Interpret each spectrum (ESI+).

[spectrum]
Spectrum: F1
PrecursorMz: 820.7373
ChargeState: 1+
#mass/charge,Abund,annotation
237.2208,3,
521.4548,44,C33H61O4+
523.4705,11,C33H63O4+
547.4700,77,C35H63O4+
549.4850,100,C35H65O4+
575.5016,47,C37H67O4+
577.5164,9,C37H69O4+
603.5335,5,C39H71O4+
803.7092,8,C51H95O6+ loss of NH3
818.1154,3,
820.7349,80,precursor
Call: Level 3: TG 48:2 | C51H94O6 | [M+NH4]+. Sum composition; the individual chains are not resolved. Observed at 10.1 min.

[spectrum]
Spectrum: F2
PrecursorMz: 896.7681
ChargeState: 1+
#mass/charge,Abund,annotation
245.2251,2,
261.2214,6,C18H29O+
263.2370,5,C18H31O+
317.2463,3,
337.2731,5,C21H37O3+
339.2888,3,
525.4666,2,
550.4890,3,
551.4896,3,
573.4854,6,C37H65O4+
575.4984,3,
597.4845,50,C39H65O4+
599.4996,78,C39H67O4+
601.5148,49,
603.5301,2,
615.4962,2,
617.5120,2,
625.5186,9,C41H69O4+
861.7304,11,C57H97O5+ loss of H2O + NH3
879.7386,76,C57H99O6+ loss of NH3
893.9027,5,
896.7648,100,precursor
Call: triacylglycerol; TG 54:6; C57H98O6; [M+NH4]+. Observed at 10.1 min.

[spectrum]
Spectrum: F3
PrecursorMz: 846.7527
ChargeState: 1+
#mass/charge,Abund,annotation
184.0733,2,
237.2218,4,
263.2370,2,
265.2516,2,
311.2575,3,
547.4698,73,C35H63O4+
549.4863,44,C35H65O4+
573.4858,47,C37H65O4+
575.5007,100,C37H67O4+
577.5175,3,
601.5173,20,C39H69O4+
603.5323,7,C39H71O4+
661.6094,5,C43H81O4+
811.7131,3,
829.7261,22,C53H97O6+ loss of NH3
844.0479,4,
846.7498,88,precursor
Call: Level 3: TG 50:3 | C53H96O6 | [M+NH4]+. Observed at 10.1 min.

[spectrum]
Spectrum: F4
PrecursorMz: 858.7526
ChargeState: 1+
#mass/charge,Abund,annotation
184.0732,5,
221.1897,1,
263.2368,1,
339.2880,2,C21H39O3+
549.4882,1,
557.4529,1,
559.4706,10,C36H63O4+
561.4868,25,C36H65O4+
563.5009,5,C36H67O4+
571.4722,1,
573.4862,15,C37H65O4+
575.4977,4,
585.4831,5,
587.5023,16,C38H67O4+
589.5161,1,
599.5004,11,C39H67O4+
601.5175,4,C39H69O4+
603.5331,10,C39H71O4+
823.7119,1,
841.7232,10,C54H97O6+ loss of NH3
856.0074,1,
858.7444,100,precursor
Call: Level 3: TG 51:4 | C54H96O6 | [M+NH4]+. Observed at 10.1 min.

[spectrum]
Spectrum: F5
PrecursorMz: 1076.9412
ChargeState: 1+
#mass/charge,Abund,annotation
264.2683,6,C18H34N+
427.3051,3,
614.6221,9,C42H80NO+
630.6156,3,
632.6329,23,C42H82NO2+
650.6442,5,C42H84NO3+
1058.9293,100,C66H124NO8+ loss of H2O
1076.9392,56,precursor
Call: [M+H]+ of HexCer 60:3;O3, C66H125NO9. Confidence 0.94. Observed at 10.2 min.

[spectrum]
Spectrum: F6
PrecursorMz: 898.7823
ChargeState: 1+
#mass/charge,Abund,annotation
245.2270,4,C18H29+
261.2219,5,C18H29O+
263.2371,10,C18H31O+
265.2530,4,C18H33O+
319.2639,3,
337.2746,7,C21H37O3+
339.2897,7,C21H39O3+
525.4664,3,
573.4881,5,C37H65O4+
575.5030,5,C37H67O4+
599.5014,83,C39H67O4+
601.5164,93,C39H69O4+
603.1221,3,
603.5289,28,
617.5140,3,
627.5349,9,C41H71O4+
769.6408,2,
783.6602,2,
863.7492,15,C57H99O5+ loss of H2O + NH3
881.7568,92,C57H101O6+ loss of NH3
895.9158,8,
898.7834,100,precursor
Call: [M+NH4]+ of TG 54:5, C57H100O6 (rule-based lipid annotation). Observed at 10.2 min.

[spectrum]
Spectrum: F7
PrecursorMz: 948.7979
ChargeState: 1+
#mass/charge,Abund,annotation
265.2509,1,
293.2269,1,
311.2357,1,C22H31O+
313.2521,1,C22H33O+
339.2859,2,
575.5002,2,C37H67O4+
601.5165,18,C39H69O4+
603.5330,20,C39H71O4+
627.5339,2,C41H71O4+
649.5157,12,C43H69O4+
651.5312,4,C43H71O4+
675.5356,1,C45H71O4+
866.7253,1,
913.7651,1,
931.7740,9,C61H103O6+ loss of NH3
945.7733,1,
948.7978,100,precursor
Call: triacylglycerol; TG 58:8; C61H102O6; [M+NH4]+. Observed at 10.3 min.

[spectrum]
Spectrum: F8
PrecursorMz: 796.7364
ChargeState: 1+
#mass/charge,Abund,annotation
211.2055,2,
239.2363,3,
495.4375,3,
523.4697,100,C33H63O4+
551.5005,77,C35H67O4+
794.1923,2,
796.7350,49,precursor
Call: [M+NH4]+ of TG 46:0, C49H94O6 (rule-based lipid annotation). Observed at 10.3 min.

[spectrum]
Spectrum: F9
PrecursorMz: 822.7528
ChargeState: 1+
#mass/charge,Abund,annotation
237.2212,2,
239.2370,4,C16H31O+
313.2727,2,
521.4557,3,
523.4705,47,C33H63O4+
547.7383,3,
549.4854,100,C35H65O4+
551.0234,2,
551.5011,60,C35H67O4+
577.5162,53,C37H69O4+
805.7269,6,C51H97O6+ loss of NH3
820.1271,4,
822.7513,53,precursor
Call: triacylglycerol; TG 48:1; C51H96O6; [M+NH4]+. Observed at 10.3 min.

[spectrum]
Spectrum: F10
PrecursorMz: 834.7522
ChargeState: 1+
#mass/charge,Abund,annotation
263.2358,1,
313.2734,1,
521.4569,1,
523.4726,1,
533.4425,1,
535.4696,8,C34H63O4+
537.4869,14,C34H65O4+
547.4703,3,C35H63O4+
549.4877,9,C35H65O4+
551.5019,2,C35H67O4+
561.4874,27,C36H65O4+
563.5005,13,C36H67O4+
575.5015,19,C37H67O4+
577.5145,9,
579.5364,3,C37H71O4+
589.5206,4,C38H69O4+
591.5405,1,
817.7305,1,C52H97O6+ loss of NH3
832.1055,1,
834.7521,100,precursor
Call: triacylglycerol; TG 49:2; C52H96O6; [M+NH4]+. Observed at 10.3 min.

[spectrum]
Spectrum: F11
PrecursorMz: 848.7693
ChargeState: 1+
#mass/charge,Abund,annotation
237.2209,5,C16H29O+
239.2361,5,C16H31O+
265.2518,8,C18H33O+
313.2731,5,C19H37O3+
339.2889,4,
547.4710,9,C35H63O4+
549.4836,100,
551.0238,6,
551.3762,6,
551.5017,31,C35H67O4+
573.6713,3,
575.4987,94,
576.5071,3,
576.8855,3,
577.0743,8,
577.5137,93,
579.0992,4,
603.5300,43,
813.7297,3,
831.7397,27,C53H99O6+ loss of NH3
846.0587,9,
848.7640,62,precursor
Call: triacylglycerol; TG 50:2; C53H98O6; [M+NH4]+. Observed at 10.4 min.

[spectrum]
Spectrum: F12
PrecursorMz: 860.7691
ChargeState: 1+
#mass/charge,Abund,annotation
184.0731,2,
339.2884,1,C21H39O3+
549.4820,2,
551.5073,1,
559.4724,1,C36H63O4+
561.4843,12,C36H65O4+
563.5011,15,C36H67O4+
565.5169,2,C36H69O4+
573.4852,5,C37H65O4+
575.5004,16,C37H67O4+
577.5149,4,
587.5007,16,C38H67O4+
589.5173,9,C38H69O4+
601.5161,5,C39H69O4+
603.5314,5,C39H71O4+
605.5479,1,C39H73O4+
615.5344,1,C40H71O4+
675.6273,6,C44H83O4+
842.8157,1,
842.8528,1,
843.7420,4,C54H99O6+ loss of NH3
860.7646,100,precursor
Call: triacylglycerol; TG 51:3; C54H98O6; [M+NH4]+. Observed at 10.4 min.

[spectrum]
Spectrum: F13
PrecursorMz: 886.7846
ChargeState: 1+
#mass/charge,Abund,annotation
184.0730,4,
263.2348,1,
563.4993,1,
573.4863,4,C37H65O4+
575.5011,2,C37H67O4+
577.5179,1,
587.5019,22,C38H67O4+
589.5172,27,C38H69O4+
591.5287,3,
599.5012,9,C39H67O4+
601.5174,20,C39H69O4+
603.5314,2,C39H71O4+
613.5171,3,C40H69O4+
615.5305,4,
851.7419,1,
868.8431,1,
869.7559,10,C56H101O6+ loss of NH3
883.9381,1,
886.7745,100,
Call: [M+NH4]+ of TG 53:4, C56H100O6 (rule-based lipid annotation). Observed at 10.4 min.

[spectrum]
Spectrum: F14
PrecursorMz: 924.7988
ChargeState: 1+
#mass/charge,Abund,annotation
203.1792,2,
265.2517,1,
269.2269,2,C20H29+
287.2365,4,C20H31O+
313.2563,2,
339.2891,5,C21H39O3+
575.5021,6,C37H67O4+
577.5180,11,C37H69O4+
599.4999,1,
601.5185,13,C39H69O4+
603.5332,41,C39H71O4+
623.5044,1,
625.5174,31,C41H69O4+
627.5327,8,C41H71O4+
651.5336,13,C43H71O4+
653.5482,2,C43H73O4+
889.7576,2,
907.7730,24,C59H103O6+ loss of NH3
921.8464,2,
924.7972,100,precursor
Call: [M+NH4]+ of TG 56:6, C59H102O6 (rule-based lipid annotation). Observed at 10.4 min.

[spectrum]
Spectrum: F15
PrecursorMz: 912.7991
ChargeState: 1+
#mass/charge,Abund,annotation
563.4987,1,
589.5192,3,C38H69O4+
599.5018,11,C39H67O4+
601.5154,5,C39H69O4+
603.5309,1,C39H71O4+
607.8577,4,
608.8596,17,
609.8657,20,
610.8718,15,
611.8807,9,
612.8870,5,
613.5187,10,C40H69O4+
613.8940,2,
615.5334,17,C40H71O4+
617.5531,4,C40H73O4+
627.5314,1,C41H71O4+
641.5493,1,C42H73O4+
854.7145,1,
894.8651,4,
895.7753,10,C58H103O6+ loss of NH3
906.7565,2,
912.8035,100,precursor
Call: [M+NH4]+ of TG 55:5, C58H102O6 (rule-based lipid annotation). Observed at 10.4 min.

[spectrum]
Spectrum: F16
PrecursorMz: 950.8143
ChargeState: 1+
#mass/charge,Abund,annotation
295.2441,1,
313.2534,2,C22H33O+
339.2904,1,C21H39O3+
577.5153,1,C37H69O4+
603.5348,30,C39H71O4+
605.5490,10,C39H73O4+
623.5042,1,C41H67O4+
629.5558,1,
649.5150,1,C43H69O4+
651.5351,12,C43H71O4+
677.5512,2,C45H73O4+
868.7423,1,
933.7856,8,C61H105O6+ loss of NH3
950.8141,100,precursor
Call: Level 3: TG 58:7 | C61H104O6 | [M+NH4]+. Observed at 10.5 min.

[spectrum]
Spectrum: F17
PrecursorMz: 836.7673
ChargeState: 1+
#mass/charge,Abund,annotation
523.4716,1,
535.4689,2,
537.4902,16,C34H65O4+
549.4892,7,C35H65O4+
551.5032,15,C35H67O4+
563.5034,47,C36H67O4+
565.5194,7,C36H69O4+
577.5201,17,C37H69O4+
591.5345,4,C38H71O4+
819.7508,1,
836.7703,100,precursor
Call: triacylglycerol; TG 49:1; C52H98O6; [M+NH4]+. Observed at 10.5 min.

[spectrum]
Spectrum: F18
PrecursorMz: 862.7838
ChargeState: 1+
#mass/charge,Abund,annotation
265.2517,1,
547.4726,2,
549.4877,11,C35H65O4+
561.4851,5,C36H65O4+
563.5027,64,C36H67O4+
565.5185,23,C36H69O4+
575.5030,35,C37H67O4+
577.5186,46,C37H69O4+
589.5187,67,C38H69O4+
591.5340,20,C38H71O4+
603.5344,20,C39H71O4+
617.5496,4,C40H73O4+
845.7607,6,C54H101O6+ loss of NH3
860.0302,2,
862.7842,100,precursor
Call: Lipid: TG 51:2 (C54H100O6, [M+NH4]+). Observed at 10.5 min.

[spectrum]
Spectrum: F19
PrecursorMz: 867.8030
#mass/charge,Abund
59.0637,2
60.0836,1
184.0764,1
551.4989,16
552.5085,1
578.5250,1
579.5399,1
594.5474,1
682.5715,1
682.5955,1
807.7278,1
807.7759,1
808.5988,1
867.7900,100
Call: Unassigned. Observed at 10.6 min.

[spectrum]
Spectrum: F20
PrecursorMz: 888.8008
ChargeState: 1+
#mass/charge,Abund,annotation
263.2359,1,
573.4865,2,C37H65O4+
575.5007,15,C37H67O4+
577.5137,3,
587.5023,4,C38H67O4+
589.5169,43,C38H69O4+
591.5330,26,C38H71O4+
601.5176,21,C39H69O4+
603.5331,17,C39H71O4+
615.5343,14,C40H71O4+
617.5475,7,C40H73O4+
703.6582,1,
853.7607,1,
871.7696,7,C56H103O6+ loss of NH3
888.7974,100,precursor
Call: [M+NH4]+ of TG 53:3, C56H102O6 (rule-based lipid annotation). Only the total of carbons and double bonds is known. Observed at 10.6 min.

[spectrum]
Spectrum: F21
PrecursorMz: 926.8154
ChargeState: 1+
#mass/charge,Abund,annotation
203.1799,1,
271.2440,1,
287.2362,1,C20H31O+
289.2517,2,C20H33O+
315.2661,1,
339.2884,3,C21H39O3+
341.3024,1,
551.5075,1,
577.5162,7,C37H69O4+
579.5327,1,C37H71O4+
599.5024,1,C39H67O4+
601.5175,2,C39H69O4+
603.5332,24,C39H71O4+
605.5479,12,C39H73O4+
625.5157,5,C41H69O4+
627.5323,19,C41H71O4+
629.5489,3,C41H73O4+
653.5480,7,C43H73O4+
891.7765,2,C59H103O5+ loss of H2O + NH3
909.7870,13,C59H105O6+ loss of NH3
923.8553,1,
926.8129,100,precursor
Call: Level 3: TG 56:5 | C59H104O6 | [M+NH4]+. Observed at 10.6 min.

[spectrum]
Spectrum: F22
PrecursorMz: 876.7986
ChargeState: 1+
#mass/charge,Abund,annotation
239.2363,4,
247.2417,3,
265.2517,9,C18H33O+
313.2735,4,
339.2894,5,C21H39O3+
549.4869,6,C35H65O4+
575.5004,32,C37H67O4+
577.5153,100,
578.5286,8,
578.9066,9,
579.0968,7,
579.2766,9,
579.5229,12,
601.6132,3,
603.5311,84,C39H71O4+
605.1404,4,
605.1617,2,
605.5429,28,
841.7648,2,
859.7728,24,C55H103O6+ loss of NH3
874.0038,8,
876.7972,59,precursor
Call: Lipid: TG 52:2 (C55H102O6, [M+NH4]+). Observed at 10.6 min.

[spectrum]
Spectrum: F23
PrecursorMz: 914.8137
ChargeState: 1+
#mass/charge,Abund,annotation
184.0729,1,
264.2682,1,
577.5201,2,C37H69O4+
587.5040,1,
591.5392,1,
599.4972,3,
601.5199,15,C39H69O4+
603.5320,3,C39H71O4+
611.8996,1,
613.5208,1,
615.5329,20,C40H71O4+
617.5483,16,C40H73O4+
619.5619,1,
627.5382,1,C41H71O4+
629.5408,1,
641.5541,2,C42H73O4+
879.7570,1,
896.8815,4,
897.7880,7,C58H105O6+ loss of NH3
907.7660,2,
914.8148,100,precursor
Call: Lipid: TG 55:4 (C58H104O6, [M+NH4]+). Observed at 10.6 min.

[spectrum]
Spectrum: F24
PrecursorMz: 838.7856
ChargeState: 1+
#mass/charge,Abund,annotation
523.4694,2,
537.4839,8,
551.5010,39,C35H67O4+
565.5161,62,C36H69O4+
579.5302,11,
593.5435,3,
838.7811,100,precursor
Call: Lipid: TG 49:0 (C52H100O6, [M+NH4]+). Observed at 10.7 min.

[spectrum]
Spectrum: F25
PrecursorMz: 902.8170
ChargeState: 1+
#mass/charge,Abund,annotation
263.2358,3,
265.2515,3,
339.2879,3,
573.4840,2,
575.5005,9,C37H67O4+
577.5159,10,C37H69O4+
579.5299,3,
601.5148,54,
603.5295,94,
605.5449,49,
607.5601,2,
629.5471,17,C41H73O4+
631.5626,4,C41H75O4+
867.7744,3,
885.7859,22,C57H105O6+ loss of NH3
899.9280,4,
902.8105,100,precursor
Call: Lipid: TG 54:3 (C57H104O6, [M+NH4]+). Observed at 10.7 min.

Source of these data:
Source: Mus musculus
Sample metadata: material: sciatic nerve; strain: C57BL/6; time: 24 weeks of age; treatment: high-fat diet, diet reversed to control
Dataset: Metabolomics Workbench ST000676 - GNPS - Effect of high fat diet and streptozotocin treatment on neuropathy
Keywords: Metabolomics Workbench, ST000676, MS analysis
